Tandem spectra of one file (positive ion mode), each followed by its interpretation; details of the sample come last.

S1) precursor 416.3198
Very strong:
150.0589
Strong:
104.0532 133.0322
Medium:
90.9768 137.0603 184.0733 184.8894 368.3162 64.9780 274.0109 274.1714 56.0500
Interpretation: [M+H]+ of C23H45NO3S; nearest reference CCCCCCCCCCCCCCCCCC(=O)NC(CCSC)C(=O)O, or a close isomer. Chain isomers are possible. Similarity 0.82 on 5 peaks. Eluted at 8.5 min.

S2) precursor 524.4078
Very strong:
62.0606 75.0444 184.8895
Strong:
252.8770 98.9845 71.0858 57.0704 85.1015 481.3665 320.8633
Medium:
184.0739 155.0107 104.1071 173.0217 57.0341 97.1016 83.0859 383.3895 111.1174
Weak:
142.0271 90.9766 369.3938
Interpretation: The ion is C27H59NO6P+. Class: Glycerophospholipids. Eluted at 8.4 min.

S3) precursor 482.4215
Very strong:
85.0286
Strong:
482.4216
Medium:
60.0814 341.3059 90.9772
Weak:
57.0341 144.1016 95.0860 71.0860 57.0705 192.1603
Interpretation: The ion is C29H56NO4+. Class: Fatty Acyls. Eluted at 8.1 min.

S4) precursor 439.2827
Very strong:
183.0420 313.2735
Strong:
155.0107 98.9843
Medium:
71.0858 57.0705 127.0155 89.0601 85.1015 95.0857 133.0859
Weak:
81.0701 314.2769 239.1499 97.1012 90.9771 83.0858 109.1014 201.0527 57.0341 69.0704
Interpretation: Assigned ions: 313.2735 C19H37O3+, 183.0420 C5H12O5P+, 155.0107 C3H8O5P+. C21H44O7P+; most likely C21H43O7P as [M+H]+. No structure assigned. Class: Glycerophospholipids. Eluted at 7.2 min.
Chance of each structure for C21H43O7P [M+H]+: CCCCCCCCCCCCCCCC(=O)OCC(O)COP(=O)(O)OCC 48%; CCCCCCCCCCCCCCCC(=O)OCC(O)COP(=O)(OC)OC 10%; none of these 42%

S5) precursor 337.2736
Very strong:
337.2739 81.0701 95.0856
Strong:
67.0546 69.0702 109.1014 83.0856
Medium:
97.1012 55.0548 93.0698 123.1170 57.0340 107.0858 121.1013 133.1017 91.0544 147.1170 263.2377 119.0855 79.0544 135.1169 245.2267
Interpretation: The ion is C21H37O3+. Eluted at 7.3 min.

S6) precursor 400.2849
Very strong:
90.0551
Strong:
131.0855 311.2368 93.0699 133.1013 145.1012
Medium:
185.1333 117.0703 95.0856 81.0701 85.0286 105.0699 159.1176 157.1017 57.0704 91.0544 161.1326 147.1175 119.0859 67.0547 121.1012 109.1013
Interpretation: The ion is C25H38NO3+. Class: Carboxylic acids and derivatives. Eluted at 7.2 min.

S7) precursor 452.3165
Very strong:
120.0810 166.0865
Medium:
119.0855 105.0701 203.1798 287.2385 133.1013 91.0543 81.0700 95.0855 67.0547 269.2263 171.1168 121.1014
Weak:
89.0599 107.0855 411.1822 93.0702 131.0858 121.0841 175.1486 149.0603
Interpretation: Peaks explained: 166.0865 C9H12NO2+, 120.0810 C8H10N+. C29H42NO3+; most likely C29H41NO3 as [M+H]+. No structure assigned. Class: Carboxylic acids and derivatives. Eluted at 7.8 min.

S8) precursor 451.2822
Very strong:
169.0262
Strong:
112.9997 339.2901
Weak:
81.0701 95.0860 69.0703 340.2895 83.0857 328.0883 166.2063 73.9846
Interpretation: C22H44O7P+; most likely C22H43O7P as [M+H]+. No structure assigned. Class: Glycerophospholipids. Eluted at 7.3 min.
Chance of each structure for C22H43O7P [M+H]+: CCCCCCCCC=CCCCCCCCC(=O)OCC(O)COP(=O)(O)OC 50%; CCCCCCCCC=CCCCCCCCC(=O)OC(CO)COP(=O)(O)OC 7%; none of these 43%

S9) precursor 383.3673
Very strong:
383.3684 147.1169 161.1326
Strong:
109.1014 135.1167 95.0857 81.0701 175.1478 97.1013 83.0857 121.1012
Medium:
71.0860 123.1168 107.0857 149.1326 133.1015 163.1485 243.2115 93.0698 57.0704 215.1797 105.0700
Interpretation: Fragment formulas: 161.1326 C12H17+, 147.1169 C11H15+, 135.1167 C10H15+, 109.1014 C8H13+. The ion is C28H47+. Class: Steroids and steroid derivatives. Eluted at 8.7 min.
Chance of each structure: Campesterol, CC(C)C(C)CCC(C)C1CCC2C3CC=C4CC(O)CCC4(C)C3CCC12C as [M+H-H2O]+ 26%; 6alpha-hydroxycampestanol, CC(C)C(C)CCC(C)C1CCC2C3CC(O)C4CC(O)CCC4(C)C3CCC12C as [M+H-2H2O]+ 4%; none of these 70%

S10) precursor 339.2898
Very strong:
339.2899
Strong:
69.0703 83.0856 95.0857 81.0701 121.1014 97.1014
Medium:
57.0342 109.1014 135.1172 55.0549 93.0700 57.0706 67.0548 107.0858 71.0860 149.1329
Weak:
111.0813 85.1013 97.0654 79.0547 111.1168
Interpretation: Peaks explained: 83.0856 C6H11+, 69.0703 C5H9+. The ion is C21H39O3+. Class: Glycerolipids. Eluted at 7.8 min.

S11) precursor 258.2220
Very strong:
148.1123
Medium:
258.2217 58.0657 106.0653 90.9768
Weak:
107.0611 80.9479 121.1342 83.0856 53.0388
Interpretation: The ion is C18H28N+. Eluted at 8.4 min.

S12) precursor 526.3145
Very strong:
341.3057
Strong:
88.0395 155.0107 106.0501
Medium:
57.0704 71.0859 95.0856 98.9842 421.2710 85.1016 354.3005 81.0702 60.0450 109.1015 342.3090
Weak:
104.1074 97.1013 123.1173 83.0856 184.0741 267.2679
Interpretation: C24H48NO9P, [M+H]+: LPS 18:0 or an isomer (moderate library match). Belongs to lysophosphatidylserine. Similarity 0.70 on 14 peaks. Eluted at 7.9 min.

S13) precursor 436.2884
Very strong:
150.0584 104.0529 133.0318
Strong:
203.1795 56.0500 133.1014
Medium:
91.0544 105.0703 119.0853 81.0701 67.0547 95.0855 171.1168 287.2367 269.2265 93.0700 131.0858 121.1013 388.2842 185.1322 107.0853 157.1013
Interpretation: C25H42NO3S+; most likely C25H41NO3S as [M+H]+. No structure assigned. Class: Carboxylic acids and derivatives. Eluted at 7.6 min.

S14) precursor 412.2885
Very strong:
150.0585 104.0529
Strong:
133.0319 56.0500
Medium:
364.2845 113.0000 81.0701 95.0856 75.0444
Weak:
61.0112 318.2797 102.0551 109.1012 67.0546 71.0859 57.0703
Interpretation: Main product ions: 150.0585 C5H12NO2S+, 133.0319 C5H9O2S+, 104.0529 C4H10NS+. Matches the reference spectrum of FA 18:2 amide of methionine: C23H41NO3S, ion [M+H]+. (N-acyl amide). Eluted at 7.6 min.

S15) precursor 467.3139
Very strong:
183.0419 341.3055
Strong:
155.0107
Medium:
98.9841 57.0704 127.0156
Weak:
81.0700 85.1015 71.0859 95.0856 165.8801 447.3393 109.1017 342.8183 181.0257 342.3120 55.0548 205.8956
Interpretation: C23H48O7P+; most likely C23H47O7P as [M+H]+. No structure assigned. Class: Glycerophospholipids. Eluted at 8.4 min.
Chance of each structure for C23H47O7P [M+H]+: CCCCCCCCCCCCCCCCCC(=O)OCC(O)COP(=O)(O)OCC (in silico) 20%; none of these 80%

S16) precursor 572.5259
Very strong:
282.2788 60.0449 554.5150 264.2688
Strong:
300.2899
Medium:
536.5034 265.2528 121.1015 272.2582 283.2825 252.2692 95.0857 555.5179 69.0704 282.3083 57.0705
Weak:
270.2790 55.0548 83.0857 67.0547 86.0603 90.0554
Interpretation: Assigned ions: 554.5150 C34H68NO4+, 282.2788 C18H36NO+, 60.0449 C2H6NO+. C34H70NO5+; most likely C34H69NO5 as [M+H]+. No structure assigned. Class: Sphingolipids. Eluted at 9.2 min.

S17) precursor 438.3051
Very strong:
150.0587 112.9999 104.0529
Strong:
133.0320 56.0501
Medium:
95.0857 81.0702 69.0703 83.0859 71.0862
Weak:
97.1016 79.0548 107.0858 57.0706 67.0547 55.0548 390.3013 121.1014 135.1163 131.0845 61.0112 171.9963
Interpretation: Lipid FA 20:3 amide of methionine (C25H43NO3S, [M+H]+), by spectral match. The chain is known only by its carbons and double bonds. (N-acyl amide). Eluted at 7.8 min.
